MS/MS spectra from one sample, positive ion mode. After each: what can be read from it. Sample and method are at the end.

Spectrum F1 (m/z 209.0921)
209.093[1000] precursor
181.098[283] C9H13N2O2+ (CO lost)
191.083[264] C10H11N2O2+ (H2O lost)
86.097[227]
70.066[182] C4H8N+
72.045[151] C3H6NO+
84.081[146] C5H10N+
163.087[113] C9H11N2O+ (CH2O2 lost)
84.045[103] C4H6NO+
175.120[75]
Interpretation: C10H13N2O3+; most likely C10H12N2O3 as [M+H]+. No structure assigned. Estimated probability 0.79. Collision energy 30.

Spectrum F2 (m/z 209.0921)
209.093[1000] precursor
191.083[355] C10H11N2O2+ (H2O lost)
181.098[295] C9H13N2O2+ (CO lost)
86.097[260]
70.066[208] C4H8N+
84.081[193] C5H10N+
72.045[192] C3H6NO+
84.045[144] C4H6NO+
148.113[119]
163.088[107] C9H11N2O+ (CH2O2 lost)
Interpretation: C10H13N2O3+; most likely C10H12N2O3 as [M+H]+. No structure assigned. Estimated probability 0.79. Collision energy 30.

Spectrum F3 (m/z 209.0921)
209.093[1000] precursor
191.082[266] C10H11N2O2+ (H2O lost)
86.097[257]
181.098[244] C9H13N2O2+ (CO lost)
72.045[239] C3H6NO+
70.066[185] C4H8N+
84.081[167] C5H10N+
84.045[140] C4H6NO+
175.121[104]
123.064[103]
Interpretation: C10H13N2O3+; most likely C10H12N2O3 as [M+H]+. No structure assigned. Estimated probability 0.83. Collision energy 30.

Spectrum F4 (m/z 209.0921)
209.093[1000] precursor
191.082[293] C10H11N2O2+ (H2O lost)
72.045[285] C3H6NO+
86.097[273]
181.098[255] C9H13N2O2+ (CO lost)
70.066[214] C4H8N+
84.081[169] C5H10N+
84.045[147] C4H6NO+
175.120[135]
163.087[115] C9H11N2O+ (CH2O2 lost)
Interpretation: C10H13N2O3+; most likely C10H12N2O3 as [M+H]+. No structure assigned. Estimated probability 0.78. Collision energy 30.

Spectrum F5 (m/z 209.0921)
209.093[1000] precursor
191.083[250] C10H11N2O2+ (H2O lost)
72.045[195] C3H6NO+
86.097[181]
181.098[172] C9H13N2O2+ (CO lost)
175.120[156]
70.066[148] C4H8N+
84.045[135] C4H6NO+
84.081[135] C5H10N+
163.087[135] C9H11N2O+ (CH2O2 lost)
Interpretation: C10H13N2O3+; most likely C10H12N2O3 as [M+H]+. No structure assigned. Estimated probability 0.82. Collision energy 30.

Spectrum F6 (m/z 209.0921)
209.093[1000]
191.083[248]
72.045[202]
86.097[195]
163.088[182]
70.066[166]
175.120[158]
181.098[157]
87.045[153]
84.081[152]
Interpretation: Not annotated. Collision energy 30.

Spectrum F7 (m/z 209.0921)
209.094[1000] precursor
87.045[382] C4H7O2+
123.092[323] C7H11N2+ (C3H2O3 lost)
70.066[306] C4H8N+
84.081[299] C5H10N+
125.072[271] C6H9N2O+ (C4H4O2 lost)
86.097[258]
121.029[242] C7H5O2+ (C3H8N2O lost)
72.045[216] C3H6NO+
191.083[197] C10H11N2O2+ (H2O lost)
Interpretation: The ion is C10H13N2O3+. Estimated probability 0.91. Collision energy 30.

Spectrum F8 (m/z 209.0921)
209.093[1000] precursor
87.045[396] C4H7O2+
84.081[375] C5H10N+
125.072[349] C6H9N2O+ (C4H4O2 lost)
123.092[336] C7H11N2+ (C3H2O3 lost)
121.029[294] C7H5O2+ (C3H8N2O lost)
86.097[286]
70.066[263] C4H8N+
181.037[245]
191.083[241] C10H11N2O2+ (H2O lost)
Interpretation: The ion is C10H13N2O3+. Estimated probability 0.91. Collision energy 30.

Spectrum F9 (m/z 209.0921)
209.093[1000] precursor
125.072[423] C6H9N2O+ (C4H4O2 lost)
123.092[377] C7H11N2+ (C3H2O3 lost)
87.044[363] C4H7O2+
84.081[361] C5H10N+
86.097[311]
70.066[285] C4H8N+
121.029[238] C7H5O2+ (C3H8N2O lost)
72.045[232] C3H6NO+
181.037[229]
Interpretation: The ion is C10H13N2O3+. Estimated probability 0.91. Collision energy 30.

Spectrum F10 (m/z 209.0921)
209.094[1000] precursor
125.072[623] C6H9N2O+ (C4H4O2 lost)
84.081[508] C5H10N+
70.066[404] C4H8N+
86.097[395]
87.045[377] C4H7O2+
123.092[326] C7H11N2+ (C3H2O3 lost)
181.037[282]
72.045[238] C3H6NO+
175.120[236]
Interpretation: The ion is C10H13N2O3+. Estimated probability 0.91. Collision energy 30.

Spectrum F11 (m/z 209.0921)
209.093[1000] precursor
125.072[726] C6H9N2O+ (C4H4O2 lost)
84.081[438] C5H10N+
87.045[404] C4H7O2+
86.097[385]
70.066[360] C4H8N+
123.092[360] C7H11N2+ (C3H2O3 lost)
181.037[271]
72.045[270] C3H6NO+
157.035[261]
Interpretation: The ion is C10H13N2O3+. Estimated probability 0.91. Collision energy 30.

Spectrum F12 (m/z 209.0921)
209.093[1000] precursor
125.072[866] C6H9N2O+ (C4H4O2 lost)
84.081[660] C5H10N+
70.066[433] C4H8N+
87.045[428] C4H7O2+
86.097[376]
123.092[350] C7H11N2+ (C3H2O3 lost)
181.135[330]
157.035[294]
181.037[261]
Interpretation: The ion is C10H13N2O3+. Estimated probability 0.91. Collision energy 30.

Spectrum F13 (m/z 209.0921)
125.072[1000] C6H9N2O+ (C4H4O2 lost)
209.093[909] precursor
84.081[617] C5H10N+
70.066[544] C4H8N+
87.045[427] C4H7O2+
181.135[329]
86.097[326]
123.092[315] C7H11N2+ (C3H2O3 lost)
72.045[238] C3H6NO+
181.037[209]
Interpretation: The ion is C10H13N2O3+. Estimated probability 0.91. Collision energy 30.

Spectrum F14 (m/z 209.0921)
125.072[1000] C6H9N2O+ (C4H4O2 lost)
209.094[759] precursor
84.081[552] C5H10N+
70.066[448] C4H8N+
86.097[363]
181.135[361]
87.045[308] C4H7O2+
123.092[279] C7H11N2+ (C3H2O3 lost)
72.045[218] C3H6NO+
157.035[198]
Interpretation: The ion is C10H13N2O3+. Estimated probability 0.91. Collision energy 30.

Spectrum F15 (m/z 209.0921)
125.072[1000] C6H9N2O+ (C4H4O2 lost)
209.093[675] precursor
84.081[623] C5H10N+
70.066[471] C4H8N+
181.135[340]
86.097[291]
87.045[251] C4H7O2+
123.092[201] C7H11N2+ (C3H2O3 lost)
72.045[190] C3H6NO+
157.035[159]
Interpretation: The ion is C10H13N2O3+. Estimated probability 0.91. Collision energy 30.

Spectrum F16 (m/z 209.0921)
125.072[1000] C6H9N2O+ (C4H4O2 lost)
84.081[630] C5H10N+
209.094[624] precursor
70.066[402] C4H8N+
181.135[366]
86.097[289]
87.045[238] C4H7O2+
123.092[207] C7H11N2+ (C3H2O3 lost)
72.045[182] C3H6NO+
181.098[151] C9H13N2O2+ (CO lost)
Interpretation: The ion is C10H13N2O3+. Estimated probability 0.91. Collision energy 30.

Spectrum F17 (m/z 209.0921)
125.072[1000] C6H9N2O+ (C4H4O2 lost)
84.081[576] C5H10N+
209.094[516] precursor
70.066[426] C4H8N+
181.135[294]
86.097[207]
87.045[191] C4H7O2+
72.045[171] C3H6NO+
123.092[140] C7H11N2+ (C3H2O3 lost)
84.045[135] C4H6NO+
Interpretation: The ion is C10H13N2O3+. Estimated probability 0.91. Collision energy 30.

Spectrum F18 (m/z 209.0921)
125.072[1000] C6H9N2O+ (C4H4O2 lost)
84.081[544] C5H10N+
209.094[511] precursor
70.066[442] C4H8N+
181.135[353]
86.097[197]
87.045[153] C4H7O2+
72.045[136] C3H6NO+
123.092[126] C7H11N2+ (C3H2O3 lost)
84.045[118] C4H6NO+
Interpretation: The ion is C10H13N2O3+. Estimated probability 0.91. Collision energy 30.

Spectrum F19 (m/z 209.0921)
125.072[1000] C6H9N2O+ (C4H4O2 lost)
84.081[538] C5H10N+
209.094[465] precursor
70.066[387] C4H8N+
181.135[346]
86.097[156]
87.045[123] C4H7O2+
72.045[122] C3H6NO+
123.092[117] C7H11N2+ (C3H2O3 lost)
175.120[110]
Interpretation: The ion is C10H13N2O3+. Estimated probability 0.91. Collision energy 30.

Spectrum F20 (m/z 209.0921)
125.072[1000] C6H9N2O+ (C4H4O2 lost)
84.081[535] C5H10N+
209.094[429] precursor
70.066[408] C4H8N+
181.135[334]
86.097[184]
72.045[118] C3H6NO+
87.045[101] C4H7O2+
175.120[101]
123.092[95] C7H11N2+ (C3H2O3 lost)
Interpretation: The ion is C10H13N2O3+. Estimated probability 0.91. Collision energy 30.

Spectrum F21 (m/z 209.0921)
125.072[1000] C6H9N2O+ (C4H4O2 lost)
84.081[502] C5H10N+
70.066[404] C4H8N+
209.094[375] precursor
181.135[303]
86.097[167]
72.045[98] C3H6NO+
154.074[93]
175.120[91]
123.092[89] C7H11N2+ (C3H2O3 lost)
Interpretation: The ion is C10H13N2O3+. Estimated probability 0.91. Collision energy 30.

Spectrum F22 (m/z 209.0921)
125.072[1000] C6H9N2O+ (C4H4O2 lost)
84.081[514] C5H10N+
70.066[426] C4H8N+
209.094[380] precursor
181.135[332]
86.097[137]
72.045[109] C3H6NO+
153.067[102] C7H9N2O2+ (C3H4O lost)
84.045[91] C4H6NO+
154.075[88]
Interpretation: The ion is C10H13N2O3+. Estimated probability 0.91. Collision energy 30.

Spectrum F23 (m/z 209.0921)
125.072[1000] C6H9N2O+ (C4H4O2 lost)
84.081[550] C5H10N+
70.066[421] C4H8N+
209.094[360] precursor
181.135[314]
86.097[152]
84.045[96] C4H6NO+
154.075[92]
175.120[87]
153.067[82] C7H9N2O2+ (C3H4O lost)
Interpretation: The ion is C10H13N2O3+. Estimated probability 0.91. Collision energy 30.

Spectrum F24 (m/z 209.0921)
125.072[1000] C6H9N2O+ (C4H4O2 lost)
84.081[526] C5H10N+
70.066[415] C4H8N+
209.094[379] precursor
181.135[326]
86.097[130]
72.045[102] C3H6NO+
87.045[101] C4H7O2+
153.067[93] C7H9N2O2+ (C3H4O lost)
154.075[87]
Interpretation: The ion is C10H13N2O3+. Estimated probability 0.91. Collision energy 30.

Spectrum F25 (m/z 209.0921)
125.072[1000] C6H9N2O+ (C4H4O2 lost)
84.081[491] C5H10N+
70.066[368] C4H8N+
209.094[347] precursor
181.135[345]
86.097[123]
72.045[99] C3H6NO+
153.067[93] C7H9N2O2+ (C3H4O lost)
84.045[91] C4H6NO+
154.075[76]
Interpretation: The ion is C10H13N2O3+. Estimated probability 0.91. Collision energy 30.

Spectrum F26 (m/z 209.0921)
125.072[1000] C6H9N2O+ (C4H4O2 lost)
84.081[474] C5H10N+
70.066[386] C4H8N+
209.094[368] precursor
181.135[302]
86.097[140]
72.045[102] C3H6NO+
84.045[94] C4H6NO+
154.074[90]
153.067[90] C7H9N2O2+ (C3H4O lost)
Interpretation: The ion is C10H13N2O3+. Estimated probability 0.91. Collision energy 30.

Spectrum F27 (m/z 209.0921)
125.072[1000] C6H9N2O+ (C4H4O2 lost)
84.081[517] C5H10N+
70.066[417] C4H8N+
209.094[346] precursor
181.135[295]
86.097[128]
153.067[97] C7H9N2O2+ (C3H4O lost)
154.074[93]
72.045[86] C3H6NO+
84.045[85] C4H6NO+
Interpretation: The ion is C10H13N2O3+. Estimated probability 0.91. Collision energy 30.

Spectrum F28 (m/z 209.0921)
125.072[1000] C6H9N2O+ (C4H4O2 lost)
84.081[504] C5H10N+
70.066[420] C4H8N+
209.094[376] precursor
181.135[319]
86.097[116]
87.045[102] C4H7O2+
154.075[100]
72.045[93] C3H6NO+
84.045[90] C4H6NO+
Interpretation: The ion is C10H13N2O3+. Estimated probability 0.91. Collision energy 30.

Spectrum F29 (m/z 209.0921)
125.072[1000] C6H9N2O+ (C4H4O2 lost)
84.081[517] C5H10N+
70.066[419] C4H8N+
209.094[419] precursor
181.135[350]
87.045[122] C4H7O2+
86.097[119]
72.045[111] C3H6NO+
84.045[103] C4H6NO+
153.067[98] C7H9N2O2+ (C3H4O lost)
Interpretation: The ion is C10H13N2O3+. Estimated probability 0.91. Collision energy 30.

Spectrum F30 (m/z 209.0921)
125.072[1000] C6H9N2O+ (C4H4O2 lost)
84.081[548] C5H10N+
209.093[473] precursor
70.066[426] C4H8N+
181.135[332]
86.097[149]
84.045[124] C4H6NO+
72.045[116] C3H6NO+
87.045[109] C4H7O2+
153.067[100] C7H9N2O2+ (C3H4O lost)
Interpretation: The ion is C10H13N2O3+. Estimated probability 0.91. Collision energy 30.

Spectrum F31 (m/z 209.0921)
125.072[1000] C6H9N2O+ (C4H4O2 lost)
84.081[584] C5H10N+
209.094[481] precursor
70.066[456] C4H8N+
181.135[325]
72.045[140] C3H6NO+
87.045[137] C4H7O2+
84.045[135] C4H6NO+
123.092[135] C7H11N2+ (C3H2O3 lost)
86.097[114]
Interpretation: The ion is C10H13N2O3+. Estimated probability 0.91. Collision energy 30.

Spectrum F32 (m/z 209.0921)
125.072[1000] C6H9N2O+ (C4H4O2 lost)
84.081[595] C5H10N+
209.094[569] precursor
70.066[492] C4H8N+
181.135[347]
84.045[148] C4H6NO+
86.097[147]
123.092[147] C7H11N2+ (C3H2O3 lost)
72.045[141] C3H6NO+
87.045[140] C4H7O2+
Interpretation: The ion is C10H13N2O3+. Estimated probability 0.91. Collision energy 30.

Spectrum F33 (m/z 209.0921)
125.072[1000] C6H9N2O+ (C4H4O2 lost)
209.094[590] precursor
84.081[556] C5H10N+
70.066[441] C4H8N+
181.135[295]
72.045[164] C3H6NO+
87.045[163] C4H7O2+
123.092[144] C7H11N2+ (C3H2O3 lost)
84.045[142] C4H6NO+
86.097[141]
Interpretation: The ion is C10H13N2O3+. Estimated probability 0.91. Collision energy 30.

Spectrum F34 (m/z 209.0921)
125.072[1000] C6H9N2O+ (C4H4O2 lost)
209.094[617] precursor
84.081[594] C5H10N+
70.066[443] C4H8N+
181.135[330]
87.045[201] C4H7O2+
123.092[197] C7H11N2+ (C3H2O3 lost)
84.045[191] C4H6NO+
72.045[188] C3H6NO+
86.097[153]
Interpretation: The ion is C10H13N2O3+. Estimated probability 0.91. Collision energy 30.

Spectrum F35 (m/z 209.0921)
125.072[1000] C6H9N2O+ (C4H4O2 lost)
209.094[699] precursor
84.081[586] C5H10N+
70.066[421] C4H8N+
181.135[318]
87.045[243] C4H7O2+
84.045[238] C4H6NO+
123.092[220] C7H11N2+ (C3H2O3 lost)
72.045[209] C3H6NO+
177.056[148]
Interpretation: The ion is C10H13N2O3+. Estimated probability 0.91. Collision energy 30.

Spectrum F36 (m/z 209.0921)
125.072[1000] C6H9N2O+ (C4H4O2 lost)
209.093[774] precursor
84.081[613] C5H10N+
70.066[425] C4H8N+
181.135[336]
87.045[304] C4H7O2+
123.092[264] C7H11N2+ (C3H2O3 lost)
84.045[248] C4H6NO+
72.045[240] C3H6NO+
109.077[199] C6H9N2+
Interpretation: The ion is C10H13N2O3+. Estimated probability 0.91. Collision energy 30.

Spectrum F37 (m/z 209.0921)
125.072[1000] C6H9N2O+ (C4H4O2 lost)
209.094[824] precursor
84.081[700] C5H10N+
70.066[446] C4H8N+
181.135[375]
87.045[356] C4H7O2+
123.092[347] C7H11N2+ (C3H2O3 lost)
101.060[288] C5H9O2+
72.045[284] C3H6NO+
84.045[240] C4H6NO+
Interpretation: The ion is C10H13N2O3+. Estimated probability 0.91. Collision energy 30.

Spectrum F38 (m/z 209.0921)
109.077[1000] C6H9N2+
101.060[935] C5H9O2+
209.093[752] precursor
72.045[431] C3H6NO+
55.055[416] C4H7+
87.045[221] C4H7O2+
123.092[192] C7H11N2+ (C3H2O3 lost)
81.034[163] C5H5O+
181.098[159] C9H13N2O2+ (CO lost)
84.045[145] C4H6NO+
Interpretation: C10H13N2O3+; most likely C10H12N2O3 as [M+H]+. No structure assigned. Estimated probability 0.87. Collision energy 30.

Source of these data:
MS platform: Thermo Orbitrap Exploris 480
Sample: extract: 50% methanol, C18 solid phase extraction; material: feces; clinical group: ME/CFS patient; sample source: Fecal sample; condition: MECFS; chromatography: Reversed phase; CORTECS UPLC T3 (50 x 2.1mm, 1.6um)
Data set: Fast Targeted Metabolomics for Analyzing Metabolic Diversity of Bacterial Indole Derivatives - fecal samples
